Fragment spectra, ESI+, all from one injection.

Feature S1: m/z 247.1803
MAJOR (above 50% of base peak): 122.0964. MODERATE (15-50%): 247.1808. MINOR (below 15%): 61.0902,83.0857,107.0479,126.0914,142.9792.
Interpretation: Ion formula C15H23N2O+; adduct and structure open. Estimated probability 0.98. Eluted at 4.1 min.
Fragment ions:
- 247.1808 C15H23N2O+ (precursor)
- 126.0914 C7H12NO+ loss of C8H11N
- 122.0964 C8H12N+ loss of C7H11NO
- 83.0857 C6H11+ loss of C9H12N2O

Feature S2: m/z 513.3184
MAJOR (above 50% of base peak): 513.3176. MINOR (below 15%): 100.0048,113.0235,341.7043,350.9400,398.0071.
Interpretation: Unknown. Eluted at 4.2 min.

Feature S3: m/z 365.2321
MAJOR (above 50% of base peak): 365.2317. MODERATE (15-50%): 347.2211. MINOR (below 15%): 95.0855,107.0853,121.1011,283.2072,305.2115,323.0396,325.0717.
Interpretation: Ion formula C21H33O5+; adduct and structure open. Estimated probability 0.90. Eluted at 4.1 min.
Fragment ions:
- 365.2317 C21H33O5+ (precursor)
- 347.2211 C21H31O4+ loss of H2O
- 305.2115 C19H29O3+ loss of C2H4O2
- 121.1011 C9H13+
- 107.0853 C8H11+
- 95.0855 C7H11+
Ranked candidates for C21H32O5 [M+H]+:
- 0.05 CCC(C)C(=O)C1C(=O)C(CC=C(C)C)C(O)(C(=O)CCC(C)C)C1=O
- 0.04 CC12CCC(O)CC1CC(=O)OC1C2CCC2(C)C1CCC21OCCO1
- 0.04 dimethyl 2-(1-adamantyl)-5-methyloxepane-3,3-dicarboxylate, COC(=O)C1(C(=O)OC)CC(C)CCOC1C12CC3CC(CC(C3)C1)C2
- 0.87 other

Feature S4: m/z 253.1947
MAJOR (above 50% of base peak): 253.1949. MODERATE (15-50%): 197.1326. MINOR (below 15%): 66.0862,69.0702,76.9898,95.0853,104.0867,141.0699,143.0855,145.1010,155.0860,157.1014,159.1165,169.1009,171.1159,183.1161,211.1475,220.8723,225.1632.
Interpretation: Ion formula C19H25+; adduct and structure open. Estimated probability 1.00. Eluted at 4.1 min.
Fragment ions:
- 253.1949 C19H25+ (precursor)
- 225.1632 C17H21+ loss of C2H4
- 211.1475 C16H19+ loss of C3H6
- 197.1326 C15H17+ loss of C4H8
- 183.1161 C14H15+ loss of C5H10
- 171.1159 C13H15+ loss of C6H10
- 169.1009 C13H13+ loss of C6H12
- 159.1165 C12H15+ loss of C7H10
- 157.1014 C12H13+ loss of C7H12
- 155.0860 C12H11+ loss of C7H14
- 145.1010 C11H13+ loss of C8H12
- 143.0855 C11H11+ loss of C8H14
- 141.0699 C11H9+ loss of C8H16
- 95.0853 C7H11+ loss of C12H14
- 69.0702 C5H9+ loss of C14H16

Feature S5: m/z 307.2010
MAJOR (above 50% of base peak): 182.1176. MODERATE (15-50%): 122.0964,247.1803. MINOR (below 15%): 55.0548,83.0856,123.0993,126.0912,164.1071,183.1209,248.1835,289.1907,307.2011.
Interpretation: Best ion formula, uncertain: C17H27N2O3+. Estimated probability 0.51. Eluted at 4.1 min.
Fragment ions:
- 307.2011 C17H27N2O3+ (precursor)
- 247.1803 C15H23N2O+ loss of C2H4O2
- 182.1176 C10H16NO2+ loss of C7H11NO
- 164.1071 C10H14NO+ loss of C7H13NO2
- 126.0912 C7H12NO+ loss of C10H15NO2
- 122.0964 C8H12N+ loss of C9H15NO3
- 83.0856 C6H11+

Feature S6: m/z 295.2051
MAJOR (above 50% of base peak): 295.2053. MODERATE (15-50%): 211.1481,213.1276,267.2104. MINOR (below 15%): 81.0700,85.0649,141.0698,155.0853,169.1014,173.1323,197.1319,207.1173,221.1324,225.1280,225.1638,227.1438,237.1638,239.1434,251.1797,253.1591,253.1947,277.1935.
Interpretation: Ion formula C21H27O+; adduct and structure open. Estimated probability 0.92. Eluted at 4.1 min.
Fragment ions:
- 295.2053 C21H27O+ (precursor)
- 267.2104 C20H27+ loss of CO
- 253.1947 C19H25+ loss of C2H2O
- 253.1591 C18H21O+ loss of C3H6
- 251.1797 C19H23+ loss of C2H4O
- 239.1434 C17H19O+ loss of C4H8
- 237.1638 C18H21+ loss of C3H6O
- 227.1438 C16H19O+ loss of C5H8
- 225.1638 C17H21+ loss of C4H6O
- 225.1280 C16H17O+ loss of C5H10
- 221.1324 C17H17+ loss of C4H10O
- 213.1276 C15H17O+ loss of C6H10
- 211.1481 C16H19+ loss of C5H8O
- 207.1173 C16H15+ loss of C5H12O
- 197.1319 C15H17+ loss of C6H10O
- 173.1323 C13H17+ loss of C8H10O
- 169.1014 C13H13+ loss of C8H14O
- 155.0853 C12H11+ loss of C9H16O
- 141.0698 C11H9+ loss of C10H18O
- 85.0649 C5H9O+
- 81.0700 C6H9+

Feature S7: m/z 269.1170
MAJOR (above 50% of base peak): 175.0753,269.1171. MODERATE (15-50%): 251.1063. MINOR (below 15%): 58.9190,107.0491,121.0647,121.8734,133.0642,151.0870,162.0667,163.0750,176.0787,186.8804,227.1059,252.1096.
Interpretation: Ion formula C17H17O3+; adduct and structure open. Estimated probability 1.00. Eluted at 4.1 min.
Fragment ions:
- 269.1171 C17H17O3+ (precursor)
- 251.1063 C17H15O2+ loss of H2O
- 175.0753 C11H11O2+ loss of C6H6O
- 121.0647 C8H9O+ loss of C9H8O2

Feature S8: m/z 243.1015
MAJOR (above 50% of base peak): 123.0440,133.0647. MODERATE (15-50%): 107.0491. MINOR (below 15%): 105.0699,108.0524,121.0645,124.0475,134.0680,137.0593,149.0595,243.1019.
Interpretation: Putatively Equol (C15H14O3, [M+H]+): Oc1ccc(C2COc3cc(O)ccc3C2)cc1. Compound class: Phenylpropanoids and polyketides > Isoflavonoids. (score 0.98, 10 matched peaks). Eluted at 4.2 min.
Fragment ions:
- 243.1019 C15H15O3+ (precursor)
- 149.0595 C9H9O2+ (piece *C1COc2cc(O)ccc2C1)
- 137.0593 C8H9O2+ loss of C7H6O
- 133.0647 C9H9O+ loss of C6H6O2
- 123.0440 C7H7O2+ loss of C8H8O
- 121.0645 C8H9O+ loss of C7H6O2
- 107.0491 C7H7O+ hydroxybenzyl
- 105.0699 C8H9+ loss of C7H6O3

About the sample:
Species: Rattus norvegicus
Instrument: Q Exactive
Extract: 50% MeOH
Setting: site MI
Method: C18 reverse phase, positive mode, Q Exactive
Material: cecum
Title: CMI - SEED - Cecum Metabolomics
MassIVE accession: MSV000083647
